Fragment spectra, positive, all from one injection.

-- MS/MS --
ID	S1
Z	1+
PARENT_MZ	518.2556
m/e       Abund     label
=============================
126.022   88        C2H8NO3S+
148.003   100
199.149   42        C15H19+
208.065   56
209.133   53
229.157   43
319.243   59
337.254   100
393.241   42        C24H34NaO3+
462.265   88        C24H41NNaO4S+ loss of C2O2
The ion is C26H41NNaO6S+. Another ion of the same compound would help confirm this. Confidence 0.92. RT 227 s.

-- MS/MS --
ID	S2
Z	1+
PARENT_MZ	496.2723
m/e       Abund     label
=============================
126.022   100       C2H8NO3S+
157.103   65
171.118   34
183.117   41        C14H15+
197.132   45        C15H17+
208.064   50        C7H14NO4S+
211.149   39        C16H19+
213.163   37        C16H21+
317.228   40        C24H29+
335.236   55        C24H31O+
The ion is C26H42NO6S+. Confidence 1.00. RT 202 s.

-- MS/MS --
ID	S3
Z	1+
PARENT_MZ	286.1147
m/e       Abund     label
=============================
126.078   34
136.062   16        C5H6N5+
150.078   5         C6H8N5+
154.073   100       C5H8N5O+
155.074   7
168.088   6         C6H10N5O+
196.083   5         C7H10N5O2+ loss of C3H6O3
204.088   4
286.115   9         C10H16N5O5+ precursor
Likely formula C10H15N5O5 ([M+H]+, ion C10H16N5O5+). Likely class: Organooxygen compounds. Confidence 0.92. RT 15 s.
Candidates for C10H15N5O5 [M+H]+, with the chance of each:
- 31% Nc1ncnc(NC2OC(CO)C(O)C2O)c1NC=O
- 6% Nc1ncnc(N)c1NC(=O)C1OC(CO)C(O)C1O
- 6% Nc1ncnc2c1NC(O)N2C1OC(CO)C(O)C1O
- 57% not listed

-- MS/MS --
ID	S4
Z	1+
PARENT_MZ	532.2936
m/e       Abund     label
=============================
126.022   67        C2H8NO3S+
197.135   32
208.061   43        C10H10NO4+
211.147   25        C16H19+
227.145   48
317.229   58        C21H33S+
335.236   100       C24H31O+
336.239   24
460.254   83
478.263   31        C26H40NO5S+ loss of 3 H2O
Likely formula C26H45NO8S ([M+H]+, ion C26H46NO8S+). Likely class: Steroids and steroid derivatives. Confidence 0.96. RT 212 s.
Candidates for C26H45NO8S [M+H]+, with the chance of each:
- 4% CC(CCC(=O)NCCS(=O)(=O)O)C1CCC2(O)C3C(O)CC4CC(O)CC(O)C4(C)C3CCC12C
- 3% CC(CCC(=O)NCCS(=O)(=O)O)C1CCC2C3C(O)C(O)C4CC(O)CCC4(C)C3CC(O)C12C (in silico)
- 3% CC(CCC(=O)NCCS(=O)(=O)O)C1CCC2C3C(O)CC4CC(O)CC(O)C4(C)C3CC(O)C12C (in silico)
- 90% not listed

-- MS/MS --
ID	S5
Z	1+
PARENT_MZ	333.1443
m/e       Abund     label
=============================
213.101   25
226.074   46        C13H10N2O2+•
227.117   10        C14H15N2O+
229.097   8         C13H13N2O2+
240.090   20        C14H12N2O2+•
241.098   100       C14H13N2O2+ loss of C3H8O3
242.101   19
255.112   25
283.108   42        C16H15N2O3+ loss of CH6O2
284.108   8
Likely formula C17H20N2O5 ([M+H]+, ion C17H21N2O5+). Confidence 0.93. RT 220 s.

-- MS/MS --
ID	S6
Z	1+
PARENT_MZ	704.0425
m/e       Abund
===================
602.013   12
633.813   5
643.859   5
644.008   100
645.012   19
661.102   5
Level 4: C19H21ClF3N3O20 | [M+H]+. RT 140 s.

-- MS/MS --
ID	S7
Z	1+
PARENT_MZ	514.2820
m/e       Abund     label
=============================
126.022   100       C2H8NO3S+
159.118   44
169.101   38        C13H13+
197.133   96        C15H17+
208.063   77        C7H14NO4S+
223.149   42        C17H19+
335.237   90        C24H31O+
460.250   70        C26H38NO4S+ loss of 3 H2O
461.254   38
478.265   57
The ion is C26H44NO7S+. Likely class: Steroids and steroid derivatives. Confidence 0.98. RT 165 s.
Candidates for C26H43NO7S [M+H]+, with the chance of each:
- 19% 7-oxo-taurodeoxycholate, CC(CCC(=O)NCCS(=O)(=O)O)C1CCC2C3C(=O)CC4CC(O)CCC4(C)C3CC(O)C12C
- 3% CC(CCC(=O)NCCS(=O)(=O)O)C1CCC2C3C(=O)C(O)C4CC(O)CCC4(C)C3CCC12C (in silico)
- 78% not listed

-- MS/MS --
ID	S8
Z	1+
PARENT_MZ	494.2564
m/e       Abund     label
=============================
126.022   22        C2H8NO3S+
199.152   10        C12H23S+
209.133   100       C16H17+
210.135   19
211.146   11
227.142   14        C16H19O+
315.214   13        C21H31S+
333.219   38
334.218   10        C23H28NO+
351.228   10
The ion is C26H40NO6S+. Confidence 0.97. RT 232 s.
Candidates, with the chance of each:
- 12% CC(CCC(=O)NCCS(=O)(=O)O)C1CCC2C3C(O)CC4=CC(=O)CCC4(C)C3CC(O)C12C as [M+H-H2O]+ (in silico)
- 9% CC(CCC(=O)NCCS(=O)(=O)O)C1CCC2C3C=CC4=CC(=O)CCC4(C)C3CC(O)C12C as [M+H]+ (in silico)
- 79% not listed

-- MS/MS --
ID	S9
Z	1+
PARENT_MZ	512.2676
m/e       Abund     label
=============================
126.022   18        C2H8NO3S+
199.149   9         C15H19+
208.063   10        C7H14NO4S+
209.132   100       C16H17+
210.136   17
227.143   15        C16H19O+
333.221   27        C24H29O+
337.252   9         C24H33O+
351.231   20        C24H31O2+
476.247   11        C26H38NO5S+ loss of 2 H2O
The ion is C26H42NO7S+. Confidence 0.99. RT 233 s.

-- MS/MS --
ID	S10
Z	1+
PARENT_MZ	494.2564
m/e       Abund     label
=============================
126.022   100       C2H8NO3S+
157.100   65        C12H13+
183.118   48
195.118   77        C15H15+
209.129   57
211.148   46        C16H19+
223.149   39        C17H19+
315.210   38        C24H27+
333.224   72        C21H33OS+
351.232   43        C24H31O2+
The ion is C26H40NO6S+. Likely class: Steroids and steroid derivatives. Confidence 0.97. RT 183 s.

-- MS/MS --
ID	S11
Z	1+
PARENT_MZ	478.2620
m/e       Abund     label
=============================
126.022   100       C2H8NO3S+
159.116   36
183.117   32        C14H15+
197.132   42        C15H17+
208.062   87
211.150   33
225.163   37        C17H21+
335.237   69        C24H31O+
460.252   61        C26H38NO4S+ loss of H2O
478.263   40        C26H40NO5S+ precursor
The ion is C26H40NO5S+. Likely class: Steroids and steroid derivatives. Confidence 0.99. RT 204 s.

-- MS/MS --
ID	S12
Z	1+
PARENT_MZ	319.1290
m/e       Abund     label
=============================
213.103   25        C13H13N2O+
226.075   36        C13H10N2O2+•
227.118   11        C14H15N2O+ loss of C2H4O4
229.097   15        C13H13N2O2+ loss of C3H6O3
240.089   26        C14H12N2O2+•
241.098   100       C14H13N2O2+ loss of C2H6O3
242.098   21
255.114   22
256.096   37        C15H14NO3+ loss of CH5NO2
283.107   28        C16H15N2O3+ loss of 2 H2O
Likely formula C16H18N2O5 ([M+H]+, ion C16H19N2O5+). Confidence 0.92. RT 197 s.
Candidates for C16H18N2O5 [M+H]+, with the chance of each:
- 9% C=CC1=C(C)C(O)(C=C2NC(=O)C(CCC(=O)O)=C2C)NC1=O
- 8% C=CC1=C(C)C(=O)NC1(O)C=C1NC(=O)C(CCC(=O)O)=C1C
- 5% C=CC1=C(C)C(=O)NC1=CC1(O)NC(=O)C(CCC(=O)O)=C1C
- 78% not listed

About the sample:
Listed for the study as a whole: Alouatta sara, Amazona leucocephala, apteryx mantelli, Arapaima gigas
Acquired on: maXis
Method: Kinetex Polar C18, qTOF maXis, positive mode
Extract: methanol, 6x diluted
Project: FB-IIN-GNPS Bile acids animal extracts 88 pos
Tags: bile acids, animal extract
MassIVE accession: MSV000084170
